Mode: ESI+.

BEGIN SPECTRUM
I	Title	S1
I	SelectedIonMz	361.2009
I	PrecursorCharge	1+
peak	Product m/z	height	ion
1	67.0550	2
2	69.1012	9
3	81.0703	2
4	91.0549	2
5	95.0861	11	C7H11+
6	109.1014	5	C8H13+
7	111.0807	9	C7H11O+
8	129.0187	2
9	179.0342	3
10	185.0816	1
11	189.0551	1
12	189.0926	1
13	193.0500	2
14	205.0491	2
15	217.0859	14	C13H13O3+ loss of C8H16O2
16	219.1023	3
17	233.0807	6	C13H13O4+ loss of C8H16O
18	234.0882	1
19	249.0899	2
20	258.0483	1
21	263.1069	2
22	264.1129	2
23	265.1201	1
24	265.1584	5	C19H21O+ loss of C2H8O4
25	270.1241	1
26	278.1299	4
27	281.1190	2
28	282.1217	1
29	283.1339	2
30	293.1538	11	C20H21O2+ loss of CH8O3
31	296.1400	7
32	301.1420	2
33	311.1639	4	C20H23O3+ loss of CH6O2
34	329.1743	100	C20H25O4+ loss of CH4O
35	330.1780	9
36	342.9904	1
END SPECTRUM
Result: C21H29O5+; most likely C21H28O5 as [M+H]+. No structure assigned. (p = 0.91). Energy setting: 27.5.

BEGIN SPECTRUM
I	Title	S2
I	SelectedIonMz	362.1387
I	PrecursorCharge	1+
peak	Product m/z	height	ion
1	68.9979	8	C3HO2+
2	70.0295	29	C3H4NO+
3	81.0455	3
4	91.0548	24	C7H7+
5	98.0244	7	C4H4NO2+
6	103.0547	26	C8H7+
7	112.0396	100	C5H6NO2+
8	115.0549	7	C9H7+
9	117.0703	4
10	118.0655	12	C8H8N+
11	119.0497	5	C8H7O+
12	120.0812	5	C8H10N+
13	131.0492	96	C9H7O+
14	132.0529	3
15	132.0811	4
16	146.0602	8	C9H8NO+
17	160.0754	4
18	161.0608	6	C10H9O2+
19	170.0602	7	C11H8NO+ loss of C11H12O3
20	173.0600	5	C11H9O2+ loss of C11H11NO2
21	187.0393	7	C11H7O3+ loss of C11H13NO
22	188.0703	5	C11H10NO2+ loss of C11H10O2
23	198.0550	36	C12H8NO2+ loss of C10H12O2
24	202.0861	18	C12H12NO2+ loss of C10H8O2
25	212.0708	6	C13H10NO2+ loss of C9H10O2
26	215.0699	25	C13H11O3+ loss of C9H9NO
27	233.0444	5
28	240.0656	41	C14H10NO3+ loss of C8H10O
29	258.0500	4
30	258.0760	47	C14H12NO4+ loss of C8H8
31	259.0589	4
32	276.0868	43
33	291.1015	4	C19H15O3+ loss of C3H5NO
34	326.1161	4
35	344.1270	9
36	362.1437	22
END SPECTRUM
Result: Best ion formula, uncertain: C22H20NO4+. (p = 0.84). Energy setting: 27.5.

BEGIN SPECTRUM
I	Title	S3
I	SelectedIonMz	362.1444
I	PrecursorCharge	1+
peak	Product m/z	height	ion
1	56.9655	1
2	57.0344	1
3	61.0293	3
4	65.0393	1
5	67.0550	1
6	69.0343	5	C4H5O+
7	70.0659	2
8	80.0501	7
9	81.0342	2
10	85.0290	23	C4H5O2+
11	97.0288	5	C5H5O2+
12	98.9758	5
13	107.0860	1
14	109.0288	2
15	116.9863	2
16	121.0287	2
17	122.0369	2
18	125.0964	2
19	127.0392	5	C6H7O3+
20	133.0647	2
21	137.0598	100	C8H9O2+
22	138.0632	2
23	145.0496	6	C6H9O4+
24	147.0441	1
25	153.0546	1
26	158.9965	1
27	180.0867	2
28	181.0495	27	C9H9O4+ loss of C6H15NO5
29	183.0651	25	C9H11O4+ loss of C6H13NO5
30	200.0918	1
31	219.0177	1
32	237.0290	2
33	261.0633	1
34	335.0999	2
35	344.2556	1
END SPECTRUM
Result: C15H24NO9+; most likely C15H20O9 as [M+NH4]+. No structure assigned. (p = 0.95). Energy setting: 27.5.

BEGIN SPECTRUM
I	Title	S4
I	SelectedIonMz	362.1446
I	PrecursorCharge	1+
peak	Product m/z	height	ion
1	55.0186	2
2	56.9655	3
3	57.0344	2
4	61.0292	2
5	65.0392	1
6	67.0549	1
7	69.0342	5	C4H5O+
8	70.0657	2
9	81.0340	4
10	85.0290	24	C4H5O2+
11	97.0288	6	C5H5O2+
12	98.9758	10
13	99.0442	1
14	107.0858	2
15	109.0288	2
16	116.9862	6
17	123.0441	1
18	125.0963	2
19	126.0104	4
20	127.0393	5	C6H7O3+
21	134.9963	1
22	137.0597	100	C8H9O2+
23	138.0628	3
24	145.0496	5	C6H9O4+
25	147.0440	2
26	158.9961	1
27	177.0071	2
28	180.0864	2
29	181.0495	19	C9H9O4+ loss of C6H15NO5
30	183.0651	20	C9H11O4+ loss of C6H13NO5
31	200.0917	1
32	219.0177	3
33	229.1911	3
34	237.0278	4
35	261.0642	2
36	335.1010	3
END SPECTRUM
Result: C15H24NO9+; most likely C15H20O9 as [M+NH4]+. No structure assigned. (p = 0.94). Energy setting: 27.5.

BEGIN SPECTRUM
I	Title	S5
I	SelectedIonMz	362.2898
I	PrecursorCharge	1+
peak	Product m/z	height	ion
1	55.0550	4	C4H7+
2	57.0707	18	C4H9+
3	58.0660	5
4	67.0550	9	C5H7+
5	69.0707	2
6	70.0659	39
7	71.0499	12	C4H7O+
8	71.0863	10	C5H11+
9	79.0548	2
10	81.0703	6	C6H9+
11	83.0863	2
12	84.0815	2
13	85.1017	2
14	88.0762	52
15	89.0601	3
16	91.0545	2
17	93.0702	2
18	95.0860	2
19	97.1016	2
20	99.0812	2
21	102.0917	37
22	105.0702	1
23	107.0858	2
24	109.1014	5	C8H13+
25	114.0917	3
26	123.1168	2
27	125.0959	3
28	132.1022	4
29	155.1431	8	C10H19O+
30	173.1174	9	C9H17O3+ loss of C10H23NO2
31	176.1287	2
32	189.1122	2
33	256.2633	100	C16H34NO+ loss of C3H6O4
34	257.2670	5
35	277.2161	2
36	344.3177	6
END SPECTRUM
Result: Composition C19H40NO5+; not identified further. (p = 0.93). Energy setting: 27.5.

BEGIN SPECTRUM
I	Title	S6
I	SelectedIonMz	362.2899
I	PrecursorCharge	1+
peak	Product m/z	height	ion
1	55.0552	5	C4H7+
2	57.0708	24	C4H9+
3	58.0659	6
4	67.0549	18	C5H7+
5	69.0705	4
6	70.0659	64
7	71.0499	26	C4H7O+
8	71.0862	11	C5H11+
9	72.0814	4
10	81.0705	12	C6H9+
11	83.0860	4
12	84.0812	6
13	86.0969	9
14	88.0762	33
15	89.0602	3
16	95.0864	3
17	97.1015	5	C7H13+
18	102.0917	16
19	109.1014	11	C8H13+
20	114.0913	5
21	123.1170	5	C9H15+
22	132.1020	24
23	134.8423	3
24	146.1174	27
25	155.1071	4
26	155.1428	18	C10H19O+
27	173.1175	16	C9H17O3+ loss of C10H23NO2
28	189.1119	5	C9H17O4+ loss of C10H23NO
29	204.0559	2
30	212.2373	10	C14H30N+ loss of C5H10O5
31	238.2528	8	C16H32N+ loss of C3H8O5
32	256.2634	60	C16H34NO+ loss of C3H6O4
33	257.2697	3
34	300.2894	100	C18H38NO2+ loss of CH2O3
35	301.2932	4
36	344.3165	5
END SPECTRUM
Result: Composition C19H40NO5+; not identified further. (p = 0.93). Energy setting: 27.5.

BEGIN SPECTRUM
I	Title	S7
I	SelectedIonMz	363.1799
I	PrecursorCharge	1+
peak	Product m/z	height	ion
1	59.0499	77	C3H7O+
2	69.8948	45
3	69.8981	65
4	79.0238	31
5	79.0552	50	C6H7+
6	81.0705	72	C6H9+
7	87.0082	28	C3H3O3+
8	91.0547	42	C7H7+
9	93.0701	36	C7H9+
10	95.0859	56	C7H11+
11	97.0291	50	C5H5O2+
12	105.0703	100	C8H9+
13	117.0551	58	C5H9O3+
14	117.0706	36	C9H9+
15	119.0860	76	C9H11+
16	133.1014	34	C10H13+
17	145.1011	51	C11H13+
18	157.1015	39	C12H13+
19	159.1175	37	C12H15+
20	171.1158	30
21	183.1167	40	C14H15+ loss of C6H12O6
22	187.1481	91	C14H19+ loss of C6H8O6
23	188.1515	32
24	225.1643	27	C17H21+ loss of C3H6O6
25	237.2010	35
26	253.1579	42
27	271.1692	83	C18H23O2+ loss of C2H4O4
28	299.1626	46
29	302.1758	67
30	345.1707	72	C20H25O5+ loss of H2O
31	363.1805	41	precursor
END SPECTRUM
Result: C20H27O6+; most likely C20H26O6 as [M+H]+. No structure assigned. (p = 0.92). Energy setting: 27.5.
Chance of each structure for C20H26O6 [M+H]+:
- 0.15 gibberellin A25, C=C1CC23CC1CCC2C1(C(=O)O)CCCC(C)(C(=O)O)C1C3C(=O)O
- 0.06 CC12C3CC4(C)OC(C5=CC(=O)OC5O)CC4(C)C1CCCC2C(=O)O3
- 0.05 CC12CCCC3(C)C1C(CC1(CO1)C31CCC3(CCOC3=O)O1)OC2=O
- 0.04 CC1CC2OC(=O)C3CCC4OC(C5=CC(=O)OC5O)CC1(C)C4C23C
- 0.70 none of these

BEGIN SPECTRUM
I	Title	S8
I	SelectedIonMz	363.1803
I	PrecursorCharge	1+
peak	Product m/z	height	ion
1	69.0344	13	C4H5O+
2	90.0554	10
3	91.0547	10	C7H7+
4	93.0703	10	C7H9+
5	163.0394	18	C9H7O3+
6	163.0759	10	C10H11O2+
7	165.0548	11	C9H9O3+ loss of C11H18O3
8	177.0551	17	C10H9O3+ loss of C10H18O3
9	189.0552	14	C11H9O3+ loss of C9H18O3
10	191.0703	15	C11H11O3+ loss of C9H16O3
11	201.0915	14	C13H13O2+ loss of C7H14O4
12	202.1075	19
13	203.0699	29	C12H11O3+ loss of C8H16O3
14	217.0859	76	C13H13O3+ loss of C7H14O3
15	228.0779	10	C14H12O3+•
16	229.0858	27	C14H13O3+ loss of C6H14O3
17	235.0965	14	C13H15O4+ loss of C7H12O2
18	243.1014	15	C15H15O3+ loss of C5H12O3
19	251.1060	14
20	267.1034	10
21	268.1088	10
22	269.1176	23	C17H17O3+ loss of C3H10O3
23	279.1384	11	C19H19O2+ loss of CH8O4
24	281.1175	19	C18H17O3+ loss of C2H10O3
25	281.1539	13	C19H21O2+ loss of CH6O4
26	282.1250	11	C18H18O3+•
27	291.1373	15	C20H19O2+ loss of H8O4
28	294.1255	15	C19H18O3+•
29	297.1483	36	C19H21O3+ loss of CH6O3
30	299.1280	14	C18H19O4+ loss of C2H8O2
31	299.1647	13	C19H23O3+ loss of CH2O2 + H2O
32	309.1483	52	C20H21O3+ loss of 3 H2O
33	315.1591	14	C19H23O4+ loss of CH4O2
34	327.1590	65	C20H23O4+ loss of 2 H2O
35	345.1698	100	C20H25O5+ loss of H2O
36	363.1804	88	precursor
END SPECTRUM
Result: C20H27O6+; most likely C20H26O6 as [M+H]+. No structure assigned. (p = 0.87). Energy setting: 27.5.

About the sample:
Species named by the depositors: Scutellaria barbata
MS platform: Q Exactive
Dataset: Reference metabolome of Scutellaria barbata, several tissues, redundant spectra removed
